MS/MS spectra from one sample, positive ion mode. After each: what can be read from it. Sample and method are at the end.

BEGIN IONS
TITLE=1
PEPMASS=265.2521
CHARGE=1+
265.2524 999 C18H33O+ precursor
247.2420 516 C18H31+ loss of H2O
149.1325 221 C11H17+
135.1167 295 C10H15+
123.1168 122 C9H15+
121.1011 282 C9H13+
111.1168 131 C8H15+
109.1012 257 C8H13+
107.0856 143 C8H11+
97.1012 334 C7H13+
95.0855 403 C7H11+
93.0699 137 C7H9+
83.0856 302 C6H11+
81.0700 308 C6H9+
END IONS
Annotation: The ion is C18H33O+. Likely class: Fatty Acyls. (p = 1.00). Elutes at 340 s.

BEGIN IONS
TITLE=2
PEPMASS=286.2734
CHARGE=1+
268.2632 999 C17H34NO+ loss of H2O
251.2369 400 C17H31O+ loss of H2O + NH3
233.2262 379 C17H29+ loss of 2 H2O + NH3
149.1324 222 C11H17+
135.1168 303 C10H15+
121.1011 240 C9H13+
114.0912 198 C6H12NO+
111.1168 207 C8H15+
109.1012 170 C8H13+
100.0757 170 C5H10NO+
97.1012 538 C7H13+
95.0855 290 C7H11+
83.0856 491 C6H11+
81.0700 304 C6H9+
END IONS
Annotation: The ion is C17H36NO2+. Likely class: Fatty Acyls. (p = 1.00). Elutes at 342 s.

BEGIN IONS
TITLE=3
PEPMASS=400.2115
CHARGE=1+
233.1172 493 C14H17O3+
151.0757 12
133.0647 999 C9H9O+
83.0492 249 C5H7O+
END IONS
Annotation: Ion C23H30NO5+, likely [M+NH4]+ of C23H26O5; structure open. Likely class: Benzene and substituted derivatives. (p = 0.95). Elutes at 337 s.

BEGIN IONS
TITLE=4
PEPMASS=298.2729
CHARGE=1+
280.2272 454
263.2367 539 C18H31O+ loss of H2O + NH3
245.2264 689 C18H29+ loss of 2 H2O + NH3
161.1323 306 C12H17+
147.1167 390 C11H15+
133.1011 403 C10H13+
121.1012 318 C9H13+
111.1169 379 C8H15+
109.1011 510 C8H13+
107.0854 309 C8H11+
97.1012 944 C7H13+
95.0855 774 C7H11+
83.0856 999 C6H11+
81.0700 712 C6H9+
END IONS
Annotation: The ion is C18H36NO2+. Likely class: Fatty Acyls. (p = 1.00). Elutes at 324 s.

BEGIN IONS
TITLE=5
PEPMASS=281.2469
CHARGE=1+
263.2367 590 C18H31O+ loss of H2O
245.2263 812 C18H29+ loss of 2 H2O
161.1325 339
147.1167 356 C11H15+
133.1011 407 C10H13+
121.1011 293 C9H13+
119.0855 288 C9H11+
111.1168 463 C8H15+
109.1011 458 C8H13+
107.0854 290 C8H11+
97.1011 999 C7H13+
95.0855 682 C7H11+
83.0856 863 C6H11+
81.0700 620 C6H9+
END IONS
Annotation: The ion is C18H33O2+. Likely class: Fatty Acyls. (p = 1.00). Elutes at 319 s.

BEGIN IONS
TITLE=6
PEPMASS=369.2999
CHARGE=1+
307.2627 945
263.2369 294 C18H31O+
245.2263 545
161.1326 280 C12H17+
135.1167 207 C10H15+
133.1010 281 C10H13+
123.1168 398 C9H15+
121.1011 280 C9H13+
109.1012 648 C8H13+
107.0855 218 C8H11+
95.0855 999 C7H11+
93.0699 241 C7H9+
83.0857 219 C6H11+
81.0700 976 C6H9+
END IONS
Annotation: Level 3: related to MG 18:2, with +CH2 (+14.0157 Da). (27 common, 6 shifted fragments) Ion C22H41O4+, neutral C22H40O4. Probably one more CH2 (methylated form or homolog); the site is not known. Treat the relationship as a lead only. Elutes at 326 s.

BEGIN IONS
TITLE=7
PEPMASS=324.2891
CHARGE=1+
265.2522 819 C18H33O+ loss of C2H5NO
247.2420 999 C18H31+ loss of C2H7NO2
163.1480 383 C12H19+
149.1326 518 C11H17+
139.1116 357 C9H15O+
135.1167 610 C10H15+
121.1011 427 C9H13+
109.1012 462 C8H13+
97.1011 511 C7H13+
95.0854 750 C7H11+
93.0699 342 C7H9+
85.1012 494 C6H13+
83.0856 672 C6H11+
81.0699 609 C6H9+
END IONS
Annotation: The ion is C20H38NO2+. (p = 0.98). Elutes at 340 s.

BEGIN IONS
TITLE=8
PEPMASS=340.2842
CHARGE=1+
295.2262 105 C18H31O3+ loss of C2H7N
277.2158 999 C18H29O2+ loss of C2H9NO
241.1947 66 C18H25+ loss of C2H13NO3
161.1324 99 C12H17+
151.1117 122 C10H15O+
149.1325 51 C11H17+
147.1167 61 C11H15+
135.1167 47 C10H15+
133.1011 49 C10H13+
107.0855 73 C8H11+
95.0855 48 C7H11+
95.0491 63 C6H7O+
93.0698 78 C7H9+
81.0700 63 C6H9+
END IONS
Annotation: Ion C20H38NO3+, likely [M+NH4]+ of C20H34O3; structure open. (p = 0.94). Elutes at 323 s.

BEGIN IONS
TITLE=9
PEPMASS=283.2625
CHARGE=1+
265.2523 527 C18H33O+ loss of H2O
247.2419 979 C18H31+ loss of 2 H2O
163.1481 593
149.1325 748 C11H17+
135.1167 999 C10H15+
121.1011 879 C9H13+
109.1012 542 C8H13+
107.0855 641 C8H11+
97.1012 960 C7H13+
95.0855 980 C7H11+
93.0699 493 C7H9+
85.1012 596 C6H13+
83.0856 983 C6H11+
81.0700 857 C6H9+
END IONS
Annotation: The ion is C18H35O2+. (p = 1.00). Elutes at 340 s.

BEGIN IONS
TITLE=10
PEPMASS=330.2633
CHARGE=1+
312.2525 310 C18H34NO3+ loss of H2O
295.2265 399 C18H31O3+ loss of H2O + NH3
277.2161 680 C18H29O2+ loss of 2 H2O + NH3
189.1122 383 C9H17O4+
135.1168 239 C10H15+
125.0960 400 C8H13O+
121.1012 269 C9H13+
109.1014 251 C8H13+
107.0856 263 C8H11+
97.1013 480 C7H13+
95.0856 293 C7H11+
93.0699 203 C7H9+
81.0700 373 C6H9+
76.0396 999 C2H6NO2+
END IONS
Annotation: Ion C18H36NO4+, likely [M+H]+ of C18H35NO4; structure open. (p = 0.82). Elutes at 317 s.
Candidates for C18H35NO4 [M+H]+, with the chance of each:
- 3-hydroxyhexadecanoyl glycine, CCCCCCCCCCCCCC(O)CC(=O)NCC(=O)O, p=0.13
- CCCCCCC(O)CCCCCCCCC(=O)NCC(=O)O (in silico), p=0.06
- O=C(O)CNC(=O)CCCCCCCCCCCCCCCO (in silico), p=0.05
- CCCCCCCC(O)CCCCCCCC(=O)NCC(=O)O (in silico), p=0.05
- none of these, p=0.71

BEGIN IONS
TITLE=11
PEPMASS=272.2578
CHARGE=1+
254.2477 999 C16H32NO+ loss of H2O
237.2213 365 C16H29O+ loss of H2O + NH3
219.2109 389 C16H27+ loss of 2 H2O + NH3
149.1326 208 C11H17+
135.1170 220 C10H15+
123.1168 171 C9H15+
121.1012 268 C9H13+
114.0913 166 C6H12NO+
111.1170 163 C8H15+
109.1008 168 C8H13+
97.1012 388 C7H13+
95.0856 242 C7H11+
83.0857 469 C6H11+
81.0702 202 C6H9+
END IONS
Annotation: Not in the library, but it fragments like 16-hydroxypalmitic acid (O=C(O)CCCCCCCCCCCCCCCO) offset by -0.9840 = +HN -O. 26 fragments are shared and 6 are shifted. Ion C16H34NO2+, neutral C16H33NO2. Reads as O replaced by NH (such as acid to amide). The link is tentative. Elutes at 324 s.

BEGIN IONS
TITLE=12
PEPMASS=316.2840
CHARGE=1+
263.2368 755 C18H31O+ loss of 2 H2O + NH3
245.2263 748 C18H29+ loss of H9NO3
175.1479 267
161.1324 330 C12H17+
147.1168 345 C11H15+
133.1010 391 C10H13+
123.1168 292 C9H15+
121.1012 287 C9H13+
111.1168 570 C8H15+
109.1012 388 C8H13+
97.1012 999 C7H13+
95.0855 568 C7H11+
83.0857 782 C6H11+
81.0700 492 C6H9+
END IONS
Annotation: The ion is C18H38NO3+. (p = 1.00). Elutes at 318 s.
Candidates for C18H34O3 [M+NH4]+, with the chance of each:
- FA 18:1+1O, CCCCCCCCC1OC1CCCCCCCC(=O)O, p=0.50
- none of these, p=0.50

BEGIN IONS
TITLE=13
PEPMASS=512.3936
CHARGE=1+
512.3943 552 C29H54NO6+ precursor
394.3701 12
338.3052 43 C21H40NO2+
312.2892 999 C19H38NO2+
272.2581 23
255.2317 483 C16H31O2+
123.1168 278 C9H15+
102.0913 217 C5H12NO+
95.0855 28
84.0808 43 C5H10N+
81.0700 101 C6H9+
END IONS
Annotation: Ion formula probably C29H54NO6+. (p = 0.77). Elutes at 320 s.

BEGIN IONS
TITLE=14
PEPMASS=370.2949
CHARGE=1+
327.1106 34
227.1279 999 C12H19O4+
209.1174 47
183.1014 27
165.0910 625 C10H13O2+
147.0803 44 C10H11O+
139.0753 90 C8H11O2+
133.0859 204
121.0648 805 C8H9O+
95.0490 28
93.0699 95 C7H9+
89.0597 328
86.0601 320
85.1013 294 C6H13+
END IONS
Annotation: The ion is C21H40NO4+. (p = 1.00). Elutes at 336 s.

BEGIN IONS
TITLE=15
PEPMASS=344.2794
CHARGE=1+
326.2687 347 C19H36NO3+ loss of H2O
251.2370 81 C17H31O+ loss of C2H7NO3
233.2265 97 C17H29+
149.1325 68 C11H17+
135.1168 123 C10H15+
121.1011 133 C9H13+
111.1168 60 C8H15+
109.1012 61 C8H13+
107.0855 56 C8H11+
97.1012 134 C7H13+
95.0855 122 C7H11+
83.0857 105 C6H11+
81.0700 127 C6H9+
76.0395 999 C2H6NO2+
END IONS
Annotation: The ion is C19H38NO4+. Likely class: Carboxylic acids and derivatives. (p = 1.00). Elutes at 329 s.

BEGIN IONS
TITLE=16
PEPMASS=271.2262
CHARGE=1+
271.2242 500 C16H31O3+ precursor
235.2058 451 C16H27O+ loss of 2 H2O
217.1953 670 C16H25+ loss of 3 H2O
133.1014 371 C10H13+
127.1117 403 C8H15O+
119.0855 387
113.0960 999 C7H13O+
111.1168 390 C8H15+
109.1012 647 C8H13+
97.1012 764 C7H13+
95.0855 883 C7H11+
85.1013 807 C6H13+
83.0856 487 C6H11+
81.0700 803 C6H9+
END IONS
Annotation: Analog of 12-Hydroxy lauric acid (O=C(O)CCCCCCCCCCCO); mass difference +54.0470, +C4H6. (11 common, 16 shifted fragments) Formula C16H30O3, [M+H]+. The scaffold is a hypothesis. Elutes at 313 s.

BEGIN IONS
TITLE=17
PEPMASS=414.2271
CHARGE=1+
322.2641 20
263.1274 88 C15H19O4+
261.1123 26
181.1009 19
177.0910 17
135.0803 126 C9H11O+
133.0647 36
129.0547 21
119.0855 999 C9H11+
111.0440 106 C6H7O2+
107.0854 56 C8H11+
91.0542 43 C7H7+
85.0284 29
83.0493 50 C5H7O+
END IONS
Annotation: The ion is C24H32NO5+. (p = 0.96). Elutes at 315 s.

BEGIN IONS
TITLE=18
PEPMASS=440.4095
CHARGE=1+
440.4095 999 C27H54NO3+ precursor
384.3467 19
340.3209 783 C21H42NO2+
300.2890 121 C18H38NO2+
283.2627 573 C18H35O2+
184.1693 14
128.1069 15
123.1167 40 C9H15+
102.0912 172 C5H12NO+
95.0854 12
85.0648 57 C5H9O+
84.0808 37 C5H10N+
83.0856 16
81.0700 29
END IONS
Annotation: Ion C27H54NO3+, likely [M+H]+ of C27H53NO3; structure open. (p = 0.98). Elutes at 346 s.
Candidates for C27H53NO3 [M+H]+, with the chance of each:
- CCCCCCCCCCCCCCCC(=O)OCCN1C(C)(C)CC(O)CC1(C)C (in silico), p=0.20
- none of these, p=0.80

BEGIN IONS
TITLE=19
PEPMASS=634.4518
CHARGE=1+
617.4258 93 C33H61O10+ loss of NH3
335.2578 67 C21H35O3+ (*CCOCCOCCOc1ccc(CCCCCCCCC)cc1)
291.2314 400 C19H31O2+ (*CCOCCOc1ccc(CCCCCCCCC)cc1)
247.2055 301 C17H27O+ (*CCOc1ccc(CCCCCCCCC)cc1)
177.1122 197 C8H17O4+ (*CCOCCOCCOCCO)
165.0910 158 C10H13O2+
149.0961 63 C10H13O+
147.0804 124 C10H11O+
133.0858 751 C6H13O3+ (*CCOCCOCCO)
131.0702 72 C6H11O3+
121.0647 223 C8H9O+
89.0597 999 C4H9O2+ (*CCOCCO)
87.0441 185 C4H7O2+
85.1012 211 C6H13+ (*CCCCCC)
END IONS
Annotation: C33H60O10, seen as [M+NH4]+. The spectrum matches Nonoxynol-9, CCCCCCCCCc1ccc(OCCOCCOCCOCCOCCOCCOCCOCCOCCO)cc1 (MSI level 2). Compound class: Benzenoids > Phenol ethers. Elutes at 334 s.

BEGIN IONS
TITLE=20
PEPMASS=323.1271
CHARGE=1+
323.1274 999 C20H19O4+ precursor
295.1325 186 C19H19O3+ loss of CO
281.1169 192 C18H17O3+ loss of C2H2O
280.1095 36 C18H16O3+•
278.1296 60 C19H18O2+•
267.1373 28 C18H19O2+ loss of C2O2
264.1140 42 C18H16O2+•
253.1223 72 C17H17O2+ loss of C3H2O2
253.0854 19 C16H13O3+ loss of C4H6O
235.0749 18 C16H11O2+ loss of C4H8O2
225.0914 32 C15H13O2+ loss of C5H6O2
183.0803 15 C13H11O+
95.0855 15 C7H11+
81.0701 19 C6H9+
END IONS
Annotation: The ion is C20H19O4+. (p = 0.99). Elutes at 335 s.

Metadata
Species: Homo sapiens
Instrument: Q Exactive
Study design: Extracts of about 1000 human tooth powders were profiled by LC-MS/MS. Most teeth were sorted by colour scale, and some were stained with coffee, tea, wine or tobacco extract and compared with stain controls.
Extract: methanol-water (1:1)
Material: tooth powder
Clinical group: no disease reported
Method: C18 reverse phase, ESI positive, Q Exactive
Study: phase2 1000 teeth
